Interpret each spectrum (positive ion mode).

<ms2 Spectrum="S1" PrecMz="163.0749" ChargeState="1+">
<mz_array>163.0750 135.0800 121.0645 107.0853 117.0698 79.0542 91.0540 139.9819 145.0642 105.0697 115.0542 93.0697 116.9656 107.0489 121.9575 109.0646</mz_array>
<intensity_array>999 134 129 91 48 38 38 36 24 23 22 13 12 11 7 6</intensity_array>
<label>"C10H11O2+ (precursor)" "C9H11O+ (CO lost)" "C8H9O+ (C2H2O lost)" "C8H11+ (C2O2 lost)" "C9H9+ (CH2O2 lost)" "C6H7+ (C4H4O2 lost)" "C7H7+ (C3H4O2 lost)" "" "C10H9O+ (H2O lost)" "C8H9+ (C2H2O2 lost)" "C9H7+ (CH4O2 lost)" "C7H9+ (C3H2O2 lost)" "" "C7H7O+ (C3H4O lost)" "" "C7H9O+ (C3H2O lost)"</label>
</ms2>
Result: Ion formula C10H11O2+; adduct and structure open. RT = 3.2 min

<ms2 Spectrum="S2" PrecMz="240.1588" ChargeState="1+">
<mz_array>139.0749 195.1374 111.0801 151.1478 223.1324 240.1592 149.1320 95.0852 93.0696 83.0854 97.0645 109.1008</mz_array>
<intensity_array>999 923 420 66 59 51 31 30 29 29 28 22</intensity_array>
<label>"C8H11O2+" "C12H19O2+ (CH3NO lost)" "C7H11O+" "C11H19+ (C2H3NO3 lost)" "C13H19O3+ (NH3 lost)" "C13H22NO3+ (precursor)" "" "" "" "" "" ""</label>
</ms2>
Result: Ion formula C13H22NO3+; adduct and structure open. RT = 2.8 min

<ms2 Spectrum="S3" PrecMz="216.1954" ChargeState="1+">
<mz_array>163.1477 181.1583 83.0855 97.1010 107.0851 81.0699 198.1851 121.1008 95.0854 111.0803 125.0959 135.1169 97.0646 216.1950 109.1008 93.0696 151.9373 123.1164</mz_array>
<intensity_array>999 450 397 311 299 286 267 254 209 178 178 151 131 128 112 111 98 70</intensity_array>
<label>"C12H19+ (2 H2O + NH3 lost)" "C12H21O+ (H2O + NH3 lost)" "C6H11+" "C7H13+" "C8H11+" "C6H9+" "C12H24NO+ (H2O lost)" "C9H13+ (C3H13NO2 lost)" "C7H11+" "C7H11O+" "" "C10H15+ (C2H11NO2 lost)" "C6H9O+" "C12H26NO2+ (precursor)" "C8H13+" "C7H9+" "" "C9H15+ (C3H11NO2 lost)"</label>
</ms2>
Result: Ion formula C12H26NO2+; adduct and structure open. RT = 3.2 min

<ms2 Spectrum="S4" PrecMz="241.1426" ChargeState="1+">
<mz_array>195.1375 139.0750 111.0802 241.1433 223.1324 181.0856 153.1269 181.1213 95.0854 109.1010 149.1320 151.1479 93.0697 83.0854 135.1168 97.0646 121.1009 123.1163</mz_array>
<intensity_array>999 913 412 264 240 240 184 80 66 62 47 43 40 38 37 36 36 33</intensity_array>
<label>"C12H19O2+ (CH2O2 lost)" "C8H11O2+" "C7H11O+" "C13H21O4+ (precursor)" "C13H19O3+ (H2O lost)" "C10H13O3+ (C3H8O lost)" "C10H17O+ (C3H4O3 lost)" "C11H17O2+ (C2H4O2 lost)" "C7H11+" "C8H13+" "C11H17+ (C2H4O4 lost)" "C11H19+ (C2H2O4 lost)" "" "" "" "" "" ""</label>
</ms2>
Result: Ion formula C13H21O4+; adduct and structure open. RT = 3.4 min

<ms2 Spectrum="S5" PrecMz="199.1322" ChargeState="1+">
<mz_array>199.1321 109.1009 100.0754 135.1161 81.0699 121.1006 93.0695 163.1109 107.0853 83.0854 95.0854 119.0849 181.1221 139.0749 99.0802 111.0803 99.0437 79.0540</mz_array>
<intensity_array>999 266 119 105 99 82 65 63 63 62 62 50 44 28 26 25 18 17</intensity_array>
<label>"C11H19O3+ (precursor)" "C8H13+ (C3H6O3 lost)" "" "C10H15+ (CH2O2 + H2O lost)" "C6H9+" "C9H13+ (C2H6O3 lost)" "C7H9+" "C11H15O+ (2 H2O lost)" "C8H11+ (C3H8O3 lost)" "C6H11+" "C7H11+" "C9H11+ (C2H8O3 lost)" "C11H17O2+ (H2O lost)" "C8H11O2+ (C3H8O lost)" "C6H11O+" "C7H11O+ (C4H8O2 lost)" "C5H7O2+" "C6H7+"</label>
</ms2>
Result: Ion formula C11H19O3+; adduct and structure open. RT = 3.0 min

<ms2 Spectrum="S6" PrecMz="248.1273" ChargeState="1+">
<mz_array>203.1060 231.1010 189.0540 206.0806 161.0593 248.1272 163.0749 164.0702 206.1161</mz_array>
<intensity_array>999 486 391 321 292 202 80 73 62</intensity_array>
<label>"C13H15O2+ (CH3NO lost)" "C14H15O3+ (NH3 lost)" "C11H9O3+ (C3H9N lost)" "C11H12NO3+ (C3H6 lost)" "C10H9O2+ (C4H9NO lost)" "C14H18NO3+ (precursor)" "C10H11O2+ (C4H7NO lost)" "C9H10NO2+ (C5H8O lost)" "C12H16NO2+ (C2H2O lost)"</label>
</ms2>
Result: Ion formula C14H18NO3+; adduct and structure open. RT = 2.8 min

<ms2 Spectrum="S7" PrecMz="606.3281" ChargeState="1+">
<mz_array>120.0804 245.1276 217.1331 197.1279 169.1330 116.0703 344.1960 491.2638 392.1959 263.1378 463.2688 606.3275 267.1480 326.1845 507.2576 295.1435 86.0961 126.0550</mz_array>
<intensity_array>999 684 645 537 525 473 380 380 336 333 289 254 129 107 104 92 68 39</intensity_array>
<label>"C8H10N+" "C14H17N2O2+" "C13H17N2O+" "C10H17N2O2+" "C9H17N2O+" "C5H10NO2+" "C19H26N3O3+" "C28H35N4O4+" "C23H26N3O3+" "C14H19N2O3+" "C27H35N4O3+" "C33H44N5O6+ (precursor)" "C17H19N2O+" "C19H24N3O2+" "C28H35N4O5+ (C5H9NO lost)" "C18H19N2O2+" "C5H12N+" ""</label>
</ms2>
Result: Likely formula C33H43N5O6 ([M+H]+, ion C33H44N5O6+). Likely class: Polypeptides. RT = 2.9 min.
Ranked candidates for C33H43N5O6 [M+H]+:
0.22 CC(C)C(N)C(=O)N1CCCC1C(=O)NC(Cc1ccccc1)C(=O)NC(Cc1ccccc1)C(=O)N1CCCC1C(=O)O (in silico)
0.78 other

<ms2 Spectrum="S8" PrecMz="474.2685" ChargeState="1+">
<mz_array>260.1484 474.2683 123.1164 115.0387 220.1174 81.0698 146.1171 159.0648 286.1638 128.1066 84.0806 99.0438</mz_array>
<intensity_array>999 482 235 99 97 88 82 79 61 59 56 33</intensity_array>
<label>"C12H22NO5+" "C23H40NO9+ (precursor)" "C9H15+" "C5H7O3+" "C9H18NO5+" "C6H9+" "C7H16NO2+" "C7H11O4+" "C14H24NO5+" "C7H14NO+" "C5H10N+" ""</label>
</ms2>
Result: Likely formula C23H39NO9 ([M+H]+, ion C23H40NO9+). Likely class: Carboxylic acids and derivatives. RT = 2.7 min.
Ranked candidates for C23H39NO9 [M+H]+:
0.22 COC(=O)CCC(=O)OCCOCCN1C(C)(C)CC(OC(=O)CCC(=O)OC)CC1(C)C (in silico)
0.78 other

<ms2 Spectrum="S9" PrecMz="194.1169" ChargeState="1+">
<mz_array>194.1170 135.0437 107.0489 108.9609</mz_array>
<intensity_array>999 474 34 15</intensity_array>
<label>"C11H16NO2+ (precursor)" "C8H7O2+ (C3H9N lost)" "C7H7O+ (C4H9NO lost)" ""</label>
</ms2>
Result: Ion formula C11H16NO2+; adduct and structure open. RT = 3.4 min

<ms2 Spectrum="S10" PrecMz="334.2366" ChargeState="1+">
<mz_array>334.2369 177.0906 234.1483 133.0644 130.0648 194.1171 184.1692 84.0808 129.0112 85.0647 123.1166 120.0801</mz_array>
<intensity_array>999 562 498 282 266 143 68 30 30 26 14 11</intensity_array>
<label>"C20H32NO3+ (precursor)" "C11H13O2+" "C14H20NO2+" "C9H9O+" "C9H8N+" "C11H16NO2+" "C11H22NO+" "C5H10N+" "" "C5H9O+" "" ""</label>
</ms2>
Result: Likely formula C20H31NO3 ([M+H]+, ion C20H32NO3+). Likely class: Benzene and substituted derivatives. RT = 2.9 min

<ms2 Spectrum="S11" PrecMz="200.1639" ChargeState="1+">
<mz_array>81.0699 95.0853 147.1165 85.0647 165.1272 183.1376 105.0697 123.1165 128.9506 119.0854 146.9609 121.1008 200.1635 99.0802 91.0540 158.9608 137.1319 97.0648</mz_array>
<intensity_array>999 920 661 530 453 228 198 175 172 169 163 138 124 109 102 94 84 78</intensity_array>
<label>"C6H9+" "C7H11+" "C11H15+ (2 H2O + NH3 lost)" "C5H9O+" "C11H17O+ (H2O + NH3 lost)" "C11H19O2+ (NH3 lost)" "C8H9+ (C3H13NO2 lost)" "C9H15+ (C2H7NO2 lost)" "" "C9H11+ (C2H11NO2 lost)" "" "C9H13+ (C2H9NO2 lost)" "C11H22NO2+ (precursor)" "C6H11O+" "C7H7+" "" "C10H17+ (CH5NO2 lost)" "C6H9O+"</label>
</ms2>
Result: Ion formula C11H22NO2+; adduct and structure open. RT = 3.0 min

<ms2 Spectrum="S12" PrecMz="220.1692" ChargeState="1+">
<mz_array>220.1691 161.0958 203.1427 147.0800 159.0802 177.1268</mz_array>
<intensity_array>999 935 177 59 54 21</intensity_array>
<label>"C14H22NO+ (precursor)" "C11H13O+ (C3H9N lost)" "C14H19O+ (NH3 lost)" "C10H11O+ (C4H11N lost)" "" ""</label>
</ms2>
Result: Ion formula C14H22NO+; adduct and structure open. RT = 2.8 min

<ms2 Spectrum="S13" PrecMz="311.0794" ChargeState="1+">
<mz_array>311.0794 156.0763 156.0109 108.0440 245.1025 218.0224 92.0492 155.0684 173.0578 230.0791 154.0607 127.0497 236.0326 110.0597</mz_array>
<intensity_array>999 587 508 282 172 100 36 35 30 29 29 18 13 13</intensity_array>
<label>"C12H15N4O4S+ (precursor)" "C6H10N3O2+" "C6H6NO2S+" "C6H6NO+" "C12H13N4O2+ (H2O2S lost)" "C6H8N3O4S+ (C6H7N lost)" "C6H6N+" "" "" "" "C6H8N3O2+" "C5H7N2O2+" "" "C6H8NO+"</label>
</ms2>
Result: Neutral formula C12H14N4O4S ([M+H]+); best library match Sulfadimethoxine, SMILES COc1cc(NS(=O)(=O)c2ccc(N)cc2)nc(OC)n1. Belongs to Benzene and substituted derivatives. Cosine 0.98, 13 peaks. RT = 2.9 min

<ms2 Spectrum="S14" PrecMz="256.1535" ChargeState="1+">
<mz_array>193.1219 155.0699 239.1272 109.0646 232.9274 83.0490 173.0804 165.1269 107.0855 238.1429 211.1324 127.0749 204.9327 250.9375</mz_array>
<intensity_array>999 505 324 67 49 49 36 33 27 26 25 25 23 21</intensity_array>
<label>"C12H17O2+ (CH5NO2 lost)" "C8H11O3+" "C13H19O4+ (NH3 lost)" "C7H9O+" "" "C5H7O+" "" "" "" "" "" "" "" ""</label>
</ms2>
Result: Ion formula C13H22NO4+; adduct and structure open. RT = 2.6 min

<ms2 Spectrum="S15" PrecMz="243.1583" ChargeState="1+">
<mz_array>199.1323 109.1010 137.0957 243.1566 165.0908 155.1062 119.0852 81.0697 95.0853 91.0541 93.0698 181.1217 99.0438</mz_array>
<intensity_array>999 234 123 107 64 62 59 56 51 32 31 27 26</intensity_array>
<label>"C11H19O3+ (C2H4O lost)" "C8H13+" "C9H13O+" "C13H23O4+ (precursor)" "C10H13O2+ (C3H10O2 lost)" "C9H15O2+ (C4H8O2 lost)" "C9H11+" "C6H9+" "C7H11+" "" "" "" ""</label>
</ms2>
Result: Ion formula C13H23O4+; adduct and structure open. RT = 3.0 min

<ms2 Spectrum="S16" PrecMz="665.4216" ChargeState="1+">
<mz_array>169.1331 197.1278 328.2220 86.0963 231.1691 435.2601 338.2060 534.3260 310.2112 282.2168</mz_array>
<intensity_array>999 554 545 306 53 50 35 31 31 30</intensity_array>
<label>"C9H17N2O+" "C10H17N2O2+" "C16H30N3O4+" "C5H12N+" "C11H23N2O3+" "C22H35N4O5+" "" "" "" ""</label>
</ms2>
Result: Likely formula C33H56N6O8 ([M+H]+, ion C33H57N6O8+). Likely class: Polypeptides. RT = 3.3 min

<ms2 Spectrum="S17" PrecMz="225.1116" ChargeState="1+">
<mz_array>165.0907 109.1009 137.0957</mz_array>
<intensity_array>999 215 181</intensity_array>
<label>"C10H13O2+ (C2H4O2 lost)" "C8H13+" "C9H13O+ (C3H4O3 lost)"</label>
</ms2>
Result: Ion formula C12H17O4+; adduct and structure open. RT = 3.2 min

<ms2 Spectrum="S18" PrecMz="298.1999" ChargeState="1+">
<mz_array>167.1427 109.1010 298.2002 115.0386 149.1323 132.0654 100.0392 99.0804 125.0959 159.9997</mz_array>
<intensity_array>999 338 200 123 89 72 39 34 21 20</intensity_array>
<label>"C11H19O+" "C8H13+" "C16H28NO4+ (precursor)" "C5H7O3+" "C11H17+" "C5H10NO3+" "" "" "" ""</label>
</ms2>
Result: Tentative composition C16H28NO4+. RT = 3.2 min

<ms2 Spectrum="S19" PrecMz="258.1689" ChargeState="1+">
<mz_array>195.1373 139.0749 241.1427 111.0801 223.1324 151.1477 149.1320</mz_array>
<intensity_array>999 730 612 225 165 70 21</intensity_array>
<label>"C12H19O2+ (CH5NO2 lost)" "C8H11O2+" "C13H21O4+ (NH3 lost)" "C7H11O+" "C13H19O3+ (H2O + NH3 lost)" "C11H19+" ""</label>
</ms2>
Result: Ion formula C13H24NO4+; adduct and structure open. RT = 3.4 min

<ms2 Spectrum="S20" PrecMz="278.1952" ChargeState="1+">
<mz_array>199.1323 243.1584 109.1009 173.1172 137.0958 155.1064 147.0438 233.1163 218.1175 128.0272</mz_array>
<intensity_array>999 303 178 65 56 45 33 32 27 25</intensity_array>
<label>"C11H19O3+ (C2H9NO2 lost)" "C13H23O4+ (H2O + NH3 lost)" "C8H13+" "C9H17O3+" "C9H13O+" "" "" "" "" ""</label>
</ms2>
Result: Likely formula C13H24O5 ([M+NH4]+, ion C13H28NO5+). Likely class: Fatty Acyls. RT = 3.0 min.
Ranked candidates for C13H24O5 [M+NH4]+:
0.13 O=CCCCCCCCC(=O)OCCOCCO (in silico)
0.87 other

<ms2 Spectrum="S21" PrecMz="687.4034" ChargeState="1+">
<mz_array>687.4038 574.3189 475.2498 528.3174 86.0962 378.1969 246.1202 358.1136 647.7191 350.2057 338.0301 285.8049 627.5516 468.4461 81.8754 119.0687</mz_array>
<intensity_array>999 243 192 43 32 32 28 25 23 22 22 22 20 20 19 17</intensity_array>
<label>"C33H56N6NaO8+ (precursor)" "C27H45N5NaO7+" "" "" "C5H12N+" "C14H28N5O7+" "C11H17N3NaO2+" "" "" "" "" "" "" "" "" ""</label>
</ms2>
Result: Likely formula C33H56N6O8 ([M+Na]+, ion C33H56N6NaO8+). Likely class: Polypeptides. RT = 3.3 min

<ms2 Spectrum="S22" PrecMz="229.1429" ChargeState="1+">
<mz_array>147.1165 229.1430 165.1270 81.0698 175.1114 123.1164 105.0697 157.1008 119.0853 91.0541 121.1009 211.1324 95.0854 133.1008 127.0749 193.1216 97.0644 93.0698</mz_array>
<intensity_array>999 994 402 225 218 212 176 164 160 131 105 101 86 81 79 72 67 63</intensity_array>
<label>"C11H15+ (CH6O4 lost)" "C12H21O4+ (precursor)" "C11H17O+ (CH2O2 + H2O lost)" "C6H9+" "C12H15O+ (3 H2O lost)" "C9H15+" "C8H9+" "C12H13+ (H8O4 lost)" "C9H11+" "C7H7+" "C9H13+" "" "C7H11+" "C10H13+ (C2H8O4 lost)" "C7H11O2+" "C12H17O2+ (2 H2O lost)" "C6H9O+" "C7H9+"</label>
</ms2>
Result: Level 3: C12H20O4 | [M+H]+ | FA 12:2;O2 or isomer. (fatty acid). RT = 3.2 min

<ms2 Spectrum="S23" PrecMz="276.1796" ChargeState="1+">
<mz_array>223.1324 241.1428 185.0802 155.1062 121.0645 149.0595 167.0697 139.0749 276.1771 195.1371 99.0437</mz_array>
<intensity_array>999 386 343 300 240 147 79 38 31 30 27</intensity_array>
<label>"C13H19O3+ (2 H2O + NH3 lost)" "C13H21O4+ (H2O + NH3 lost)" "" "C9H15O2+" "C8H9O+" "C9H9O2+" "" "" "C13H26NO5+ (precursor)" "" ""</label>
</ms2>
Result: Likely formula C13H22O5 ([M+NH4]+, ion C13H26NO5+). RT = 2.7 min

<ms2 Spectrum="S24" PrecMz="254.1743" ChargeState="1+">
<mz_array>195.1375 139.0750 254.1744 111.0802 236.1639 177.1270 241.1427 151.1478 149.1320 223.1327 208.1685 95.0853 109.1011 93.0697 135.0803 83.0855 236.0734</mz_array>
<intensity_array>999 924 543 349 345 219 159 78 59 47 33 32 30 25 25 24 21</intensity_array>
<label>"C12H19O2+ (C2H5NO lost)" "C8H11O2+" "C14H24NO3+ (precursor)" "C7H11O+" "C14H22NO2+ (H2O lost)" "C12H17O+ (C2H7NO2 lost)" "" "C11H19+" "C11H17+" "C13H19O3+ (CH5N lost)" "" "" "" "" "" "" ""</label>
</ms2>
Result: Likely formula C14H23NO3 ([M+H]+, ion C14H24NO3+). RT = 2.9 min

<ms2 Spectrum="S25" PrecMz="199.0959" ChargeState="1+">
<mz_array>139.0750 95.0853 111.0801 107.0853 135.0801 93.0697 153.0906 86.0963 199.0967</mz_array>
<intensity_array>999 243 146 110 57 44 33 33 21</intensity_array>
<label>"C8H11O2+ (C2H4O2 lost)" "C7H11+" "C7H11O+ (C3H4O3 lost)" "C8H11+ (C2H4O4 lost)" "C9H11O+ (CH2O2 + H2O lost)" "C7H9+" "" "" "C10H15O4+ (precursor)"</label>
</ms2>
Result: Likely formula C10H14O4 ([M+H]+, ion C10H15O4+). RT = 2.6 min

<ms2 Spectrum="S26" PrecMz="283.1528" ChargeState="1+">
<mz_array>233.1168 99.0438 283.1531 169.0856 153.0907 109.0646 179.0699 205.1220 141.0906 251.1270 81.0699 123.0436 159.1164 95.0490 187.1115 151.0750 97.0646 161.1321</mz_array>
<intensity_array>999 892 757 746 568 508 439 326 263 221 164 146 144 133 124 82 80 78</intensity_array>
<label>"C14H17O3+ (CH6O2 lost)" "C5H7O2+" "C15H23O5+ (precursor)" "C9H13O3+" "C9H13O2+" "C7H9O+" "C10H11O3+" "C13H17O2+ (C2H6O3 lost)" "C8H13O2+" "C14H19O4+ (CH4O lost)" "C6H9+" "C7H7O2+" "C12H15+" "C6H7O+" "C13H15O+ (C2H8O4 lost)" "C9H11O2+" "C6H9O+" "C12H17+"</label>
</ms2>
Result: Ion formula C15H23O5+; adduct and structure open. RT = 3.3 min

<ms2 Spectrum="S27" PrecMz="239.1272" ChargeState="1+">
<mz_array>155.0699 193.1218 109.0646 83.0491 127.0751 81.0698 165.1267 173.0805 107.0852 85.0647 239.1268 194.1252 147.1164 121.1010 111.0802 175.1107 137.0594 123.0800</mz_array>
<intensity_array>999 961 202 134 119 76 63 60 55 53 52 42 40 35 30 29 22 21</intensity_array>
<label>"C8H11O3+ (C5H8O lost)" "C12H17O2+ (CH2O2 lost)" "C7H9O+" "C5H7O+" "C7H11O2+" "C6H9+" "C11H17O+ (C2H2O3 lost)" "C8H13O4+ (C5H6 lost)" "C8H11+" "C5H9O+" "C13H19O4+ (precursor)" "" "" "" "" "" "" ""</label>
</ms2>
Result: Ion formula C13H19O4+; adduct and structure open. RT = 2.6 min

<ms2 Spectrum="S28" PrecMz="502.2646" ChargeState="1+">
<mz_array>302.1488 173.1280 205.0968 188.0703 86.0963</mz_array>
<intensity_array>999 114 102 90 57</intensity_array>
<label>"C16H20N3O3+" "C8H17N2O2+" "C11H13N2O2+" "C11H10NO2+" "C5H12N+"</label>
</ms2>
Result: Likely formula C25H35N5O6 ([M+H]+, ion C25H36N5O6+). RT = 2.6 min.
Ranked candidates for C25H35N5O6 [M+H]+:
0.13 CCC(C)C(NC(=O)C(N)CO)C(=O)N1CCCC1C(=O)NC(Cc1c[nH]c2ccccc12)C(=O)O (in silico)
0.08 CC(C)CC(NC(=O)C(N)CO)C(=O)N1CCCC1C(=O)NC(Cc1c[nH]c2ccccc12)C(=O)O (in silico)
0.79 other

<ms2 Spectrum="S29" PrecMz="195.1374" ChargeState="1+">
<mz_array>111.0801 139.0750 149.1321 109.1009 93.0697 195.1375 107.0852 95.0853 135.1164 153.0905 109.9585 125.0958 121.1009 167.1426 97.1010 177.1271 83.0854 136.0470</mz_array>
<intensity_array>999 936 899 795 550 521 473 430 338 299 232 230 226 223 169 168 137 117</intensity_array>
<label>"C7H11O+ (C5H8O lost)" "C8H11O2+ (C4H8 lost)" "C11H17+ (CH2O2 lost)" "C8H13+ (C4H6O2 lost)" "C7H9+" "C12H19O2+ (precursor)" "C8H11+ (C4H8O2 lost)" "C7H11+" "C10H15+ (C2H4O2 lost)" "C9H13O2+ (C3H6 lost)" "" "C8H13O+ (C4H6O lost)" "C9H13+ (C3H6O2 lost)" "C11H19O+ (CO lost)" "C7H13+ (C5H6O2 lost)" "C12H17O+ (H2O lost)" "C6H11+" ""</label>
</ms2>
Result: Ion formula C12H19O2+; adduct and structure open. RT = 2.8 min

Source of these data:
Species: Homo sapiens
Acquired on: Q Exactive
Method: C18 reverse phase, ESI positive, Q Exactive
Clinical group: no disease reported
Material: tooth powder
Extract: methanol-water (1:1)
Project: phase2 1000 teeth
Keywords: Teeth, Stains
